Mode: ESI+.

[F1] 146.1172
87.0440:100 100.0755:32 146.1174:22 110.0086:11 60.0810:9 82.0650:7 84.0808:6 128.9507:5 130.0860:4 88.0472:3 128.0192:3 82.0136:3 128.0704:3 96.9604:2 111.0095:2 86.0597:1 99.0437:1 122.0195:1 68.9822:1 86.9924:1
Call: Ion formula C7H16NO2+; adduct and structure open. Eluted at 1.1 min.
Peaks:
- 60.0810: C3H10N+ (loss of C4H6O2)
- 82.0650: C5H8N+ (loss of C2H8O2)
- 84.0808: C5H10N+ (loss of C2H6O2)
- 87.0440: C4H7O2+ (loss of C3H9N)
- 100.0755: C5H10NO+ (loss of C2H6O)
- 146.1174: precursor
Chance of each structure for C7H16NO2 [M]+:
- 40% Acetylcholine, CC(=O)OCC[N+](C)(C)C
- 13% Deoxycarnitine, C[N+](C)(C)CCCC(=O)O
- 47% something else

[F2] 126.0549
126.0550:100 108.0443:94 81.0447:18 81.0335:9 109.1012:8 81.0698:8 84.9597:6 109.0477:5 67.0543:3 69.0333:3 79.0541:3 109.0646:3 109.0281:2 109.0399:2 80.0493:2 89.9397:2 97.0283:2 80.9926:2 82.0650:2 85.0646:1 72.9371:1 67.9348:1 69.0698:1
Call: Ion C6H8NO2+, likely [M+H]+ of C6H7NO2; structure open. Eluted at 1.2 min.
Peaks:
- 81.0335: C5H5O+ (loss of CH3NO)
- 108.0443: C6H6NO+ (loss of H2O)
- 126.0550: precursor
Chance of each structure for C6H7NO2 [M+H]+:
- 12% 4-iminocyclohexa-1,5-diene-1,3-diol, N=C1C=CC(O)=CC1O
- 11% 4-Aminocatechol, Nc1ccc(O)c(O)c1
- 7% 2-aminobenzene-1,3-diol, Nc1c(O)cccc1O
- 5% 3-aminobenzene-1,2-diol, Nc1cccc(O)c1O
- 4% aminohydroquinone, Nc1cc(O)ccc1O
- 61% something else

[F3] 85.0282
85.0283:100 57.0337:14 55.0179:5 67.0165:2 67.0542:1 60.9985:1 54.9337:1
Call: Ion formula C4H5O2+; adduct and structure open. Possibly formed in the source. Eluted at 1.3 min.
Peaks:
- 55.0179: C3H3O+ (loss of CH2O)
- 57.0337: C3H5O+ (loss of CO)
- 85.0283: precursor

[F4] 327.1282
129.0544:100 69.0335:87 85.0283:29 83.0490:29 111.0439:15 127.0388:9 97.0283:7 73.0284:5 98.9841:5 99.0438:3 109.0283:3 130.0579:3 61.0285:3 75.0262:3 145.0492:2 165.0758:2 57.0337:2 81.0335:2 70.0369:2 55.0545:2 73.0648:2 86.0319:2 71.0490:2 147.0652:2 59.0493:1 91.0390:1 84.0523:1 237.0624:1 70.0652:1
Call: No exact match. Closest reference: maltitol, OCC(O)C(O)C(OC1OC(CO)C(O)C(O)C1O)C(O)CO ([M+H]+ 345.1391), shifted by -18.0106 (-H2O). Ion formula C12H23O10+. Reads as water lost: an anhydro form, or an in-source dehydration ion of the same compound. Treat the relationship as a lead only. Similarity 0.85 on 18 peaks. Eluted at 1.3 min.
Peaks:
- 55.0545: C4H7+
- 57.0337: C3H5O+
- 61.0285: C2H5O2+
- 69.0335: C4H5O+
- 71.0490: C4H7O+
- 73.0284: C3H5O2+
- 81.0335: C5H5O+
- 83.0490: C5H7O+
- 85.0283: C4H5O2+
- 91.0390: C3H7O3+
- 97.0283: C5H5O2+
- 99.0438: C5H7O2+
- 109.0283: C6H5O2+
- 111.0439: C6H7O2+
- 127.0388: C6H7O3+
- 129.0544: C6H9O3+
- 145.0492: C6H9O4+
- 147.0652: C6H11O4+
- 165.0758: C6H13O5+

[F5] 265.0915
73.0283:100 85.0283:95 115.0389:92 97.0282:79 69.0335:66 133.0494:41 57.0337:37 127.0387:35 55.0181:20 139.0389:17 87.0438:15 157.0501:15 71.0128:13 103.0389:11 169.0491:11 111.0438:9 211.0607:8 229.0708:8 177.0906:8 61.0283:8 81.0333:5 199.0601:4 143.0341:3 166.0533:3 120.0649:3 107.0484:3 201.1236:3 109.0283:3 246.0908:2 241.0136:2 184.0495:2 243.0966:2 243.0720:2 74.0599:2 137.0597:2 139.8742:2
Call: Ion formula C10H17O8+; adduct and structure open. Eluted at 1.3 min.
Peaks:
- 55.0181: C3H3O+
- 57.0337: C3H5O+
- 61.0283: C2H5O2+
- 69.0335: C4H5O+
- 71.0128: C3H3O2+
- 73.0283: C3H5O2+
- 81.0333: C5H5O+
- 85.0283: C4H5O2+
- 87.0438: C4H7O2+
- 97.0282: C5H5O2+
- 103.0389: C4H7O3+
- 111.0438: C6H7O2+
- 115.0389: C5H7O3+
- 127.0387: C6H7O3+
- 133.0494: C5H9O4+
- 139.0389: C7H7O3+
- 157.0501: C7H9O4+
- 169.0491: C8H9O4+ (loss of C2H8O4)
- 199.0601: C9H11O5+ (loss of CH6O3)
- 211.0607: C10H11O5+ (loss of 3 H2O)
- 229.0708: C10H13O6+ (loss of 2 H2O)

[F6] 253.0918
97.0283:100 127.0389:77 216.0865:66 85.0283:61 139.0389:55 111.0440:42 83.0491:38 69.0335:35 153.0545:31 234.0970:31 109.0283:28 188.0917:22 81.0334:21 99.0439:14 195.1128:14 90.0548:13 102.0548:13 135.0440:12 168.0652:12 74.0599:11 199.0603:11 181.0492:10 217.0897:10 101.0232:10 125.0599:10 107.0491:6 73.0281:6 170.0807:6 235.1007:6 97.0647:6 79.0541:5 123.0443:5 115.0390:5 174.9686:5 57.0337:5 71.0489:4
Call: Ion C9H17O8+, likely [M+H]+ of C9H16O8; structure open. Eluted at 1.3 min.
Peaks:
- 57.0337: C3H5O+
- 69.0335: C4H5O+
- 71.0489: C4H7O+
- 73.0281: C3H5O2+
- 79.0541: C6H7+
- 81.0334: C5H5O+
- 83.0491: C5H7O+
- 85.0283: C4H5O2+
- 97.0283: C5H5O2+
- 97.0647: C6H9O+
- 99.0439: C5H7O2+
- 101.0232: C4H5O3+
- 107.0491: C7H7O+
- 109.0283: C6H5O2+
- 111.0440: C6H7O2+
- 115.0390: C5H7O3+
- 123.0443: C7H7O2+
- 125.0599: C7H9O2+
- 127.0389: C6H7O3+
- 135.0440: C8H7O2+
- 139.0389: C7H7O3+
- 153.0545: C8H9O3+
- 181.0492: C9H9O4+ (loss of H8O4)
- 199.0603: C9H11O5+ (loss of 3 H2O)

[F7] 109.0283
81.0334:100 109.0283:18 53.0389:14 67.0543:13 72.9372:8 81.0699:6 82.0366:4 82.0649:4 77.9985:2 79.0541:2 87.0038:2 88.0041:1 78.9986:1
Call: Ion formula C6H5O2+; adduct and structure open. Eluted at 1.3 min.
Peaks:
- 53.0389: C4H5+ (loss of C2O2)
- 81.0334: C5H5O+ (loss of CO)
- 109.0283: precursor
Chance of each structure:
- 27% 1,4-benzoquinone, O=C1C=CC(=O)C=C1 as [M+H]+
- 10% 5-Hydroxymethyl-2-furancarboxaldehyde, O=Cc1ccc(CO)o1 as [M+H-H2O]+
- 6% 1,2-Benzoquinone, O=C1C=CC=CC1=O as [M+H]+
- 57% something else

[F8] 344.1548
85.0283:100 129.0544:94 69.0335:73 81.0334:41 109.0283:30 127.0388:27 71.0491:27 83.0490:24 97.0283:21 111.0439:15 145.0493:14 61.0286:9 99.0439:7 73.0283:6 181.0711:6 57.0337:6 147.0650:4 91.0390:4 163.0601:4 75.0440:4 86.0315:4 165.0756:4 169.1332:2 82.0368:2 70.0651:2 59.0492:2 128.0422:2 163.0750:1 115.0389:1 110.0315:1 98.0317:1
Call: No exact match. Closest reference: Palatinose, OCC1OC(OCC2OC(O)(CO)C(O)C2O)C(O)C(O)C1O ([M+NH4]+ 360.1500), shifted by -15.9949 (-O). Likely C12H22O10, observed as [M+NH4]+. Likely change: one oxygen fewer (a deoxy form). Treat the relationship as a lead only. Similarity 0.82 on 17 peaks. Eluted at 1.3 min.
Peaks:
- 57.0337: C3H5O+
- 61.0286: C2H5O2+
- 69.0335: C4H5O+
- 70.0651: C4H8N+
- 71.0491: C4H7O+
- 73.0283: C3H5O2+
- 75.0440: C3H7O2+
- 81.0334: C5H5O+
- 83.0490: C5H7O+
- 85.0283: C4H5O2+
- 91.0390: C3H7O3+
- 97.0283: C5H5O2+
- 99.0439: C5H7O2+
- 109.0283: C6H5O2+
- 111.0439: C6H7O2+
- 115.0389: C5H7O3+
- 127.0388: C6H7O3+
- 129.0544: C6H9O3+
- 145.0493: C6H9O4+
- 147.0650: C6H11O4+
- 163.0601: C6H11O5+

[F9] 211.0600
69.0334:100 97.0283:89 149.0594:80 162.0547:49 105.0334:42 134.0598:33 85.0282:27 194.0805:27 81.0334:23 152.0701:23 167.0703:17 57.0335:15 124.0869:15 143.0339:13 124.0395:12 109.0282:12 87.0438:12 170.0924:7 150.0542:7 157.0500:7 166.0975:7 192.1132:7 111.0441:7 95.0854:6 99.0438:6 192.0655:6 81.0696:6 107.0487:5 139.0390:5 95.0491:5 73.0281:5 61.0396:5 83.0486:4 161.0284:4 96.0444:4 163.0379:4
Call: Ion formula C10H11O5+; adduct and structure open. Another ion of the same compound would help confirm this. Eluted at 1.3 min.
Peaks:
- 57.0335: C3H5O+
- 69.0334: C4H5O+
- 73.0281: C3H5O2+
- 81.0334: C5H5O+
- 81.0696: C6H9+
- 83.0486: C5H7O+
- 85.0282: C4H5O2+
- 87.0438: C4H7O2+
- 95.0491: C6H7O+
- 95.0854: C7H11+
- 97.0283: C5H5O2+
- 99.0438: C5H7O2+
- 105.0334: C7H5O+
- 107.0487: C7H7O+
- 109.0282: C6H5O2+
- 111.0441: C6H7O2+
- 139.0390: C7H7O3+ (loss of C3H4O2)
- 143.0339: C6H7O4+ (loss of C4H4O)
- 149.0594: C9H9O2+ (loss of CH2O3)
- 157.0500: C7H9O4+ (loss of C3H2O)
- 163.0379: C9H7O3+ (loss of CH4O2)
- 167.0703: C9H11O3+ (loss of CO2)

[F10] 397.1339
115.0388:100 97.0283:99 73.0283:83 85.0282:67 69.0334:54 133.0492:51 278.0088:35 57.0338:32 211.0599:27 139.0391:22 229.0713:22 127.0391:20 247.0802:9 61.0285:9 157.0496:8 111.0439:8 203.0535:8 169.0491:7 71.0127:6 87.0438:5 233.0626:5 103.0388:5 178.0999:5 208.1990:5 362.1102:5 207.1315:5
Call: Precursor ion composition C15H25O12+; no structure assigned. Eluted at 1.3 min.
Peaks:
- 57.0338: C3H5O+
- 61.0285: C2H5O2+
- 69.0334: C4H5O+
- 71.0127: C3H3O2+
- 73.0283: C3H5O2+
- 85.0282: C4H5O2+
- 87.0438: C4H7O2+
- 97.0283: C5H5O2+
- 103.0388: C4H7O3+
- 111.0439: C6H7O2+
- 115.0388: C5H7O3+
- 127.0391: C6H7O3+
- 133.0492: C5H9O4+
- 139.0391: C7H7O3+
- 157.0496: C7H9O4+
- 169.0491: C8H9O4+
- 211.0599: C10H11O5+
- 229.0713: C10H13O6+
- 247.0802: C10H15O7+

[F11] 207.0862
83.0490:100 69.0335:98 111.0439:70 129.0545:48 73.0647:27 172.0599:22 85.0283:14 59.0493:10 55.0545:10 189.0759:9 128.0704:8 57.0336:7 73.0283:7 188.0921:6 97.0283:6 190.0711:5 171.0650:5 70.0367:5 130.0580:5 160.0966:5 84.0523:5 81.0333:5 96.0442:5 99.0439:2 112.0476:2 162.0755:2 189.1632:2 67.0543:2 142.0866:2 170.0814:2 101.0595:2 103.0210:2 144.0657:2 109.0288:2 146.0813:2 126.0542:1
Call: Ion C8H15O6+, likely [M+H]+ of C8H14O6; structure open. Eluted at 1.3 min.
Peaks:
- 55.0545: C4H7+
- 57.0336: C3H5O+
- 59.0493: C3H7O+
- 69.0335: C4H5O+
- 73.0283: C3H5O2+
- 73.0647: C4H9O+
- 81.0333: C5H5O+
- 83.0490: C5H7O+
- 85.0283: C4H5O2+
- 97.0283: C5H5O2+
- 111.0439: C6H7O2+ (loss of C2H8O4)
- 129.0545: C6H9O3+ (loss of C2H6O3)
- 171.0650: C8H11O4+ (loss of 2 H2O)
- 189.0759: C8H13O5+ (loss of H2O)

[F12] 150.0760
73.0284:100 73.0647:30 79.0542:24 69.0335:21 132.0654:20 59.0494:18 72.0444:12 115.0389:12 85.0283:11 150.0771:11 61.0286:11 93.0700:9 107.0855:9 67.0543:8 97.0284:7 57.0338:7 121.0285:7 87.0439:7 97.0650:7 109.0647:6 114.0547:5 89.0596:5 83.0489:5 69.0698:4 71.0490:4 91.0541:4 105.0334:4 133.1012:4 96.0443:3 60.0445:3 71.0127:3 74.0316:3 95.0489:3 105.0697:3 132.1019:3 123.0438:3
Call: Ion formula C5H12NO4+; adduct and structure open. Eluted at 1.3 min.
Peaks:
- 57.0338: C3H5O+ (loss of C2H7NO3)
- 59.0494: C3H7O+ (loss of C2H5NO3)
- 61.0286: C2H5O2+ (loss of C3H7NO2)
- 69.0335: C4H5O+ (loss of CH7NO3)
- 73.0284: C3H5O2+ (loss of C2H7NO2)
- 73.0647: C4H9O+ (loss of CH3NO3)
- 85.0283: C4H5O2+ (loss of CH7NO2)
- 87.0439: C4H7O2+ (loss of CH5NO2)
- 89.0596: C4H9O2+ (loss of CH3NO2)
- 97.0284: C5H5O2+ (loss of 2 H2O + NH3)
- 115.0389: C5H7O3+ (loss of H2O + NH3)
- 150.0771: precursor

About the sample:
Organisms in the study include: Aspergillaceae sp., Meruliaceae sp.
Mass spectrometer: Q Exactive Plus
Extract: 50/50 methanol/water
Material: unwetted wood shavings
Study: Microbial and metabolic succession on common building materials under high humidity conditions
Keywords: metabolomics, built environment, wood
